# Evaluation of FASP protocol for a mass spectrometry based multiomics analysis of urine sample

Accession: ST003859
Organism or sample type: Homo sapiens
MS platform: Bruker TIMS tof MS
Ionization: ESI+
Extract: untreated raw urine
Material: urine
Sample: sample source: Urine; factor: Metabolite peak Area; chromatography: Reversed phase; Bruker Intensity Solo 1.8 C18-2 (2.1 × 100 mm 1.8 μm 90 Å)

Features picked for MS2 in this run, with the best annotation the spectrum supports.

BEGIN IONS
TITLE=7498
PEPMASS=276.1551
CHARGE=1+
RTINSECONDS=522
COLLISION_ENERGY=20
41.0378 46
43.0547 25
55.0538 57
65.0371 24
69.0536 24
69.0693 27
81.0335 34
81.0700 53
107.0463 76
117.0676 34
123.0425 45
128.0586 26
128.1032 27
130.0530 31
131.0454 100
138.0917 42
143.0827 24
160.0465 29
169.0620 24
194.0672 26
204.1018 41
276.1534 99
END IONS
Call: Level 4: C12H18N7O+.
Assigned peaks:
  276.1534: precursor
  138.0917: C8H12NO+
  81.0700: C6H9+
  81.0335: C5H5O+
  69.0693: C5H9+
  65.0371: C5H5+
  55.0538: C4H7+
  43.0547: C3H7+
  41.0378: C3H5+

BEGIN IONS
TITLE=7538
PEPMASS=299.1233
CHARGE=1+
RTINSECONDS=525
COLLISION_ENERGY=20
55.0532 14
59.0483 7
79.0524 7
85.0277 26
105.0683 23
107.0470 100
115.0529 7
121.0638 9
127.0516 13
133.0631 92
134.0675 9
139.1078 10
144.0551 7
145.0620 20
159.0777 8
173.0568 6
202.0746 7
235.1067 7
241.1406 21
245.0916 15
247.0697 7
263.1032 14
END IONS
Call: Enterolactone, O=C1OCC(Cc2cccc(O)c2)C1Cc1cccc(O)c1 or a close isomer (C18H18O4, [M+H]+).
Candidates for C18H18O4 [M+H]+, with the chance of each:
  Enterolactone, O=C1OCC(Cc2cccc(O)c2)C1Cc1cccc(O)c1 (24%)
  4,5-bis[(3-hydroxyphenyl)methyl]oxolan-3-one, O=C1COC(Cc2cccc(O)c2)C1Cc1cccc(O)c1 (4%)
  other (72%)
Assigned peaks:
  263.1032: C18H15O2+
  173.0568: C11H9O2+
  133.0631: C9H9O+
  121.0638: C8H9O+
  115.0529: C9H7+
  107.0470: C7H7O+
  105.0683: C8H9+
  85.0277: C4H5O2+
  79.0524: C6H7+
  59.0483: C3H7O+
  55.0532: C4H7+

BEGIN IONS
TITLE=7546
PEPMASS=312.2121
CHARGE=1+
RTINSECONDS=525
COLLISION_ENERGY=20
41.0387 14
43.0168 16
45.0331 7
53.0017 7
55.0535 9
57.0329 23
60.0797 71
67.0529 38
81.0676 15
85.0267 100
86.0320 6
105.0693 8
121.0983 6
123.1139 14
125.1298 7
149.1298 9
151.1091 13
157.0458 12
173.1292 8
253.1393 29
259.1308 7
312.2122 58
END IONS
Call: Ion formula C17H30NO4+; adduct and structure open. Class: Fatty Acyls.
Assigned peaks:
  312.2122: precursor
  253.1393: C14H21O4+
  151.1091: C10H15O+
  149.1298: C11H17+
  105.0693: C8H9+
  85.0267: C4H5O2+
  81.0676: C6H9+
  67.0529: C5H7+
  60.0797: C3H10N+
  57.0329: C3H5O+
  55.0535: C4H7+
  53.0017: C3HO+
  45.0331: C2H5O+
  43.0168: C2H3O+
  41.0387: C3H5+

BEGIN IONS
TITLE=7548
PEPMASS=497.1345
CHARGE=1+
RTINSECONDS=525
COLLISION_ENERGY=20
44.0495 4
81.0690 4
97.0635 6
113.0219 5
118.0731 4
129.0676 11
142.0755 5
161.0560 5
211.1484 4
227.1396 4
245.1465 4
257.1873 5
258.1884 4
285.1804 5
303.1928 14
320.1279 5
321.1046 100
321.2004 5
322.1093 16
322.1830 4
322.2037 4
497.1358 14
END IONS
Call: C24H26NaO10+; most likely C24H26O10 as [M+Na]+. No structure assigned. Class: Lignan glycosides. Another ion of the same compound would help confirm this.
Assigned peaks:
  497.1358: precursor
  321.1046: C18H18NaO4+
  211.1484: C16H19+
  161.0560: C8H10NaO2+

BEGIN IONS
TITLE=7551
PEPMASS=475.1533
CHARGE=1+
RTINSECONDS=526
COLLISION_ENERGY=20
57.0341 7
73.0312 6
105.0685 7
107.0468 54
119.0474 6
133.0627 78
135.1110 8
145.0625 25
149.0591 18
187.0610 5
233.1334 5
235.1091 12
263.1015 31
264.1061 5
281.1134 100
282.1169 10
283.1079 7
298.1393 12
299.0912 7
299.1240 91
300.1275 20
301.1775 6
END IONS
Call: C24H27O10+; most likely C24H26O10 as [M+H]+. No structure assigned. Class: Lignan glycosides.
Candidates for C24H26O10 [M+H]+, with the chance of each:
  Enterolactone 3''-glucuronide, O=C1OCC(Cc2cccc(OC3OC(C(=O)O)C(O)C(O)C3O)c2)C1Cc1cccc(O)c1 (36%)
  Enterolactone 3'-glucuronide, O=C1OCC(Cc2cccc(O)c2)C1Cc1cccc(OC2OC(C(=O)O)C(O)C(O)C2O)c1 (32%)
  other (32%)
Assigned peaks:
  299.1240: C18H19O4+
  299.0912: C17H15O5+
  283.1079: C21H15O+
  281.1134: C18H17O3+
  235.1091: C17H15O+
  233.1334: C18H17+
  187.0610: C8H11O5+
  149.0591: C9H9O2+
  145.0625: C10H9O+
  133.0627: C9H9O+
  119.0474: C8H7O+
  107.0468: C7H7O+
  105.0685: C8H9+
  57.0341: C3H5O+

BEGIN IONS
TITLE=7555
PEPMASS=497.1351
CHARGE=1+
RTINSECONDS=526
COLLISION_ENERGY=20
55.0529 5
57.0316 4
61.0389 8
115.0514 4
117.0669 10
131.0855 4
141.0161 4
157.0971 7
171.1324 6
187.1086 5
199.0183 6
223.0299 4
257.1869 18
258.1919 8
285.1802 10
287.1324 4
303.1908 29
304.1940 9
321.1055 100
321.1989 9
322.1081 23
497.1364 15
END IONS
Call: C24H26NaO10+; most likely C24H26O10 as [M+Na]+. No structure assigned. Class: Lignan glycosides. Another ion of the same compound would help confirm this.
Assigned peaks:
  497.1364: precursor
  321.1055: C18H18NaO4+
  131.0855: C10H11+
  55.0529: C4H7+

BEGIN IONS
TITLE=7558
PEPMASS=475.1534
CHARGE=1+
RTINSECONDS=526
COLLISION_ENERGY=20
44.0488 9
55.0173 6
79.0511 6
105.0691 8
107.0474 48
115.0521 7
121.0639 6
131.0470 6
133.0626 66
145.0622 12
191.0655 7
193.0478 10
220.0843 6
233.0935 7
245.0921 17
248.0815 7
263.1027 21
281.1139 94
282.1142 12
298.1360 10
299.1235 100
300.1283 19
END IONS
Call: C24H27O10+; most likely C24H26O10 as [M+H]+. No structure assigned. Class: Lignan glycosides.
Candidates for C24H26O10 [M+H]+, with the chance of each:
  Enterolactone 3''-glucuronide, O=C1OCC(Cc2cccc(OC3OC(C(=O)O)C(O)C(O)C3O)c2)C1Cc1cccc(O)c1 (36%)
  Enterolactone 3'-glucuronide, O=C1OCC(Cc2cccc(O)c2)C1Cc1cccc(OC2OC(C(=O)O)C(O)C(O)C2O)c1 (32%)
  other (32%)
Assigned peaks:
  299.1235: C18H19O4+
  281.1139: C18H17O3+
  263.1027: C18H15O2+
  245.0921: C18H13O+
  233.0935: C17H13O+
  193.0478: C10H9O4+
  145.0622: C10H9O+
  133.0626: C9H9O+
  131.0470: C9H7O+
  121.0639: C8H9O+
  115.0521: C9H7+
  107.0474: C7H7O+
  105.0691: C8H9+
  55.0173: C3H3O+

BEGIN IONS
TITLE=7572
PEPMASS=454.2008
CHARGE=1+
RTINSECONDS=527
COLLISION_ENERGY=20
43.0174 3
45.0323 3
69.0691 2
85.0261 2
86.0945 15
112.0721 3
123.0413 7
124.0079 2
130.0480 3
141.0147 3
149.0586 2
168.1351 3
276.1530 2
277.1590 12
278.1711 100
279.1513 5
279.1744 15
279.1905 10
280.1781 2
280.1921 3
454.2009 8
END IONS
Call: C22H32NO9+; most likely C22H31NO9 as [M+H]+. No structure assigned. Class: Organooxygen compounds.
Candidates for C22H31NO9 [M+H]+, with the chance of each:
  O=C(O)C1OC(Oc2cc(CCCCC(=O)N3CCCCC3)ccc2O)C(O)C(O)C1O (in silico) (10%)
  O=C(O)C1OC(Oc2ccc(CCCCC(=O)N3CCCCC3)cc2O)C(O)C(O)C1O (in silico) (7%)
  other (83%)
Assigned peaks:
  454.2009: precursor
  277.1590: C20H21O+
  86.0945: C5H12N+

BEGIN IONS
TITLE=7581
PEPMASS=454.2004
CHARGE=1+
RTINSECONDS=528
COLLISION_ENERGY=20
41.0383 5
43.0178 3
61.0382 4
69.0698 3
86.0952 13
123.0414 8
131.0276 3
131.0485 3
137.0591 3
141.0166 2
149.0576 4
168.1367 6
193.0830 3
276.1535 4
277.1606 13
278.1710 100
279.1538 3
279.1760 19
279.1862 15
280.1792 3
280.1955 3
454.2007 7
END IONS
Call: C22H32NO9+; most likely C22H31NO9 as [M+H]+. No structure assigned. Class: Organooxygen compounds.
Candidates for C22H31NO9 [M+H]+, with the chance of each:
  O=C(O)C1OC(Oc2cc(CCCCC(=O)N3CCCCC3)ccc2O)C(O)C(O)C1O (in silico) (10%)
  O=C(O)C1OC(Oc2ccc(CCCCC(=O)N3CCCCC3)cc2O)C(O)C(O)C1O (in silico) (7%)
  other (83%)
Assigned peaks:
  454.2007: precursor
  277.1606: C13H25O6+
  168.1367: C10H18NO+
  86.0952: C5H12N+
  41.0383: C3H5+

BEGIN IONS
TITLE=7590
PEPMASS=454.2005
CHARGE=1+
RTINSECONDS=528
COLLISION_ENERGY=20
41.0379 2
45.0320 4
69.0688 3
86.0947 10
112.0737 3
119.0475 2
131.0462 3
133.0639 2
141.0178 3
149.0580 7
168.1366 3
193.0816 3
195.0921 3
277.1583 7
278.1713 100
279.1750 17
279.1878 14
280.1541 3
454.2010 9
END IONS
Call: C22H32NO9+; most likely C22H31NO9 as [M+H]+. No structure assigned. Class: Organooxygen compounds.
Candidates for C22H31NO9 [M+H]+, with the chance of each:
  O=C(O)C1OC(Oc2cc(CCCCC(=O)N3CCCCC3)ccc2O)C(O)C(O)C1O (in silico) (10%)
  O=C(O)C1OC(Oc2ccc(CCCCC(=O)N3CCCCC3)cc2O)C(O)C(O)C1O (in silico) (7%)
  other (83%)
Assigned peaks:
  454.2010: precursor
  277.1583: C20H21O+
  149.0580: C9H9O2+
  86.0947: C5H12N+

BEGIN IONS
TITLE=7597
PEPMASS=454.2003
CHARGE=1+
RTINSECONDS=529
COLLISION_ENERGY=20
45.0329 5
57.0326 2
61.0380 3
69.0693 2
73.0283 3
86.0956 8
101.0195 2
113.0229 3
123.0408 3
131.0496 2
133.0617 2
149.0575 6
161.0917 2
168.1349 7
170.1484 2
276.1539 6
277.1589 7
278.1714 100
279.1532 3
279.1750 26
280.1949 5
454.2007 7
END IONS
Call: Ion formula C22H32NO9+; adduct and structure open. Class: Organooxygen compounds.
Assigned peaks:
  454.2007: precursor
  277.1589: C20H21O+
  149.0575: C9H9O2+
  86.0956: C5H12N+
  45.0329: C2H5O+

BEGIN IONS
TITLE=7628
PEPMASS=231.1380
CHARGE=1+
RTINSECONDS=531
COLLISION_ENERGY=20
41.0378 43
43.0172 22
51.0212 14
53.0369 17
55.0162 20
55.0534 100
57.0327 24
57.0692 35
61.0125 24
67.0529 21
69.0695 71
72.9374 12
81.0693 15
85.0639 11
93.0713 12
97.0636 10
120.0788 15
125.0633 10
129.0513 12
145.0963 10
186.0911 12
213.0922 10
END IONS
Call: Ion formula C12H23O2S+; adduct and structure open.
Assigned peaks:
  97.0636: C6H9O+
  93.0713: C7H9+
  85.0639: C5H9O+
  81.0693: C6H9+
  69.0695: C5H9+
  67.0529: C5H7+
  57.0692: C4H9+
  57.0327: C3H5O+
  55.0534: C4H7+
  55.0162: C3H3O+
  53.0369: C4H5+
  51.0212: C4H3+
  43.0172: C2H3O+
  41.0378: C3H5+

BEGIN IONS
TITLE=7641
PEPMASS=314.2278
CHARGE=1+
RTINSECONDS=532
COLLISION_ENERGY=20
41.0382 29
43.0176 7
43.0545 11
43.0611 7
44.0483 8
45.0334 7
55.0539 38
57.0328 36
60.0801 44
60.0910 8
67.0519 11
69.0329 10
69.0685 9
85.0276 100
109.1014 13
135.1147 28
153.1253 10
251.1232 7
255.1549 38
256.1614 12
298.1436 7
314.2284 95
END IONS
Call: Ion formula C17H32NO4+; adduct and structure open. Class: Fatty Acyls.
Assigned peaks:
  314.2284: precursor
  255.1549: C14H23O4+
  153.1253: C10H17O+
  135.1147: C10H15+
  109.1014: C8H13+
  85.0276: C4H5O2+
  69.0685: C5H9+
  69.0329: C4H5O+
  60.0801: C3H10N+
  57.0328: C3H5O+
  55.0539: C4H7+
  45.0334: C2H5O+
  44.0483: C2H6N+
  43.0545: C3H7+
  43.0176: C2H3O+
  41.0382: C3H5+

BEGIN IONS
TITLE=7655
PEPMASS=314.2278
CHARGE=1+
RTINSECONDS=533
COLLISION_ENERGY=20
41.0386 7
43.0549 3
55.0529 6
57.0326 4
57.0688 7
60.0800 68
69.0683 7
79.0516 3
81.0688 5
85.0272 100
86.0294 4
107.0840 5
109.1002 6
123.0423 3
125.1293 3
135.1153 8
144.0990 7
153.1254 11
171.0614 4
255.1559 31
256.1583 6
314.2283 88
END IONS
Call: Ion formula C17H32NO4+; adduct and structure open. Class: Fatty Acyls.
Assigned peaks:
  314.2283: precursor
  255.1559: C14H23O4+
  153.1254: C10H17O+
  135.1153: C10H15+
  109.1002: C8H13+
  107.0840: C8H11+
  85.0272: C4H5O2+
  81.0688: C6H9+
  69.0683: C5H9+
  60.0800: C3H10N+
  57.0688: C4H9+
  55.0529: C4H7+
  41.0386: C3H5+

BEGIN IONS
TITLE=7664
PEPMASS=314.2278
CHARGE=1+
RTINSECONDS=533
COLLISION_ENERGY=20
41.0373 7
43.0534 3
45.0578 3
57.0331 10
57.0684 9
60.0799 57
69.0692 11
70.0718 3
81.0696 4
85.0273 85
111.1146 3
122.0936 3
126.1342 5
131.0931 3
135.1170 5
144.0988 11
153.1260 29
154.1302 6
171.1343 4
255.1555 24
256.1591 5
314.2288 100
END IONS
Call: Ion formula C17H32NO4+; adduct and structure open. Class: Fatty Acyls.
Assigned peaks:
  314.2288: precursor
  255.1555: C14H23O4+
  153.1260: C10H17O+
  135.1170: C10H15+
  85.0273: C4H5O2+
  81.0696: C6H9+
  69.0692: C5H9+
  60.0799: C3H10N+
  57.0684: C4H9+
  57.0331: C3H5O+
  41.0373: C3H5+

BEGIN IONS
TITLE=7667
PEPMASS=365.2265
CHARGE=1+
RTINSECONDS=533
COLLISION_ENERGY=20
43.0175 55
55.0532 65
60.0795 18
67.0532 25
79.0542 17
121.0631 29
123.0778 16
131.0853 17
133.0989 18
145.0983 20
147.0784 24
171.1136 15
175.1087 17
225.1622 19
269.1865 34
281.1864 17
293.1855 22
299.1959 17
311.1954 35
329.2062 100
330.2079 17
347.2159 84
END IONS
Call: Ion formula C21H33O5+; adduct and structure open. Another ion of the same compound would help confirm this.
Assigned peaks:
  347.2159: C21H31O4+
  329.2062: C21H29O3+
  311.1954: C21H27O2+
  299.1959: C20H27O2+
  293.1855: C21H25O+
  281.1864: C20H25O+
  269.1865: C19H25O+
  175.1087: C12H15O+
  147.0784: C10H11O+
  133.0989: C10H13+
  131.0853: C10H11+
  121.0631: C8H9O+
  79.0542: C6H7+
  67.0532: C5H7+
  55.0532: C4H7+
  43.0175: C2H3O+

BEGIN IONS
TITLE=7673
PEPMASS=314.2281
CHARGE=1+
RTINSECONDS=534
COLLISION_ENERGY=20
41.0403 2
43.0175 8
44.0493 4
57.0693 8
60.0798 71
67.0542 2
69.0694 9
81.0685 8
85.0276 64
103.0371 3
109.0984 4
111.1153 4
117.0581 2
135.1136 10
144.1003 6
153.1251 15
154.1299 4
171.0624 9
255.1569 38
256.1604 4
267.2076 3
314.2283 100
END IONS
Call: Ion formula C17H32NO4+; adduct and structure open. Class: Fatty Acyls.
Assigned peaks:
  314.2283: precursor
  255.1569: C14H23O4+
  171.0624: C8H11O4+
  153.1251: C10H17O+
  144.1003: C7H14NO2+
  111.1153: C8H15+
  103.0371: C4H7O3+
  85.0276: C4H5O2+
  81.0685: C6H9+
  69.0694: C5H9+
  60.0798: C3H10N+
  57.0693: C4H9+
  44.0493: C2H6N+
  43.0175: C2H3O+

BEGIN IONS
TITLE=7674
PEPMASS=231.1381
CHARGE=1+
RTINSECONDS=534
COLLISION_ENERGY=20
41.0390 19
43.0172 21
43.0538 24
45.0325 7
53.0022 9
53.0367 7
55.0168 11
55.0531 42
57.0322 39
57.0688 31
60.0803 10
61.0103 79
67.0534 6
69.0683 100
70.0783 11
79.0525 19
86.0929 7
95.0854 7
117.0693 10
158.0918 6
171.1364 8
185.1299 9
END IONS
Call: Ion formula C12H23O2S+; adduct and structure open.
Assigned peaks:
  171.1364: C10H19O2+
  117.0693: C9H9+
  95.0854: C7H11+
  79.0525: C6H7+
  69.0683: C5H9+
  67.0534: C5H7+
  61.0103: C2H5S+
  57.0688: C4H9+
  57.0322: C3H5O+
  55.0531: C4H7+
  55.0168: C3H3O+
  53.0367: C4H5+
  53.0022: C3HO+
  45.0325: C2H5O+
  43.0538: C3H7+
  43.0172: C2H3O+
  41.0390: C3H5+

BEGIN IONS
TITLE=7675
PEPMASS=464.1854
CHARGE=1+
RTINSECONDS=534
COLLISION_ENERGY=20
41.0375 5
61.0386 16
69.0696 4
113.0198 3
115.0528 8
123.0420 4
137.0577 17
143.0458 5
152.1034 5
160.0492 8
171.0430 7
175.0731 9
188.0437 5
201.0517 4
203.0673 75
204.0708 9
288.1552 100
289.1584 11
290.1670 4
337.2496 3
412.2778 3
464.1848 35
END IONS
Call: Ion formula C23H30NO9+; adduct and structure open. Class: Organooxygen compounds.
Assigned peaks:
  464.1848: precursor
  203.0673: C12H11O3+
  175.0731: C11H11O2+
  171.0430: C11H7O2+
  137.0577: C8H9O2+
  123.0420: C7H7O2+
  115.0528: C9H7+
  69.0696: C5H9+
  41.0375: C3H5+

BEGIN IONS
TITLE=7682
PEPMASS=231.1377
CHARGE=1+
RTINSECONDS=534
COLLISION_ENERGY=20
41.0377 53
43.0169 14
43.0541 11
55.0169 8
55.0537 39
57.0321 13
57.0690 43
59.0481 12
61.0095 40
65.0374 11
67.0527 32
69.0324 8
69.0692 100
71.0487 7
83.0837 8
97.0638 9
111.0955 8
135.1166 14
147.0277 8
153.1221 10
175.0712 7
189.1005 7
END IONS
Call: Ion formula C12H23O2S+; adduct and structure open.
Assigned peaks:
  135.1166: C10H15+
  97.0638: C6H9O+
  83.0837: C6H11+
  71.0487: C4H7O+
  69.0692: C5H9+
  69.0324: C4H5O+
  67.0527: C5H7+
  65.0374: C5H5+
  61.0095: C2H5S+
  59.0481: C3H7O+
  57.0690: C4H9+
  57.0321: C3H5O+
  55.0537: C4H7+
  55.0169: C3H3O+
  43.0541: C3H7+
  43.0169: C2H3O+
  41.0377: C3H5+
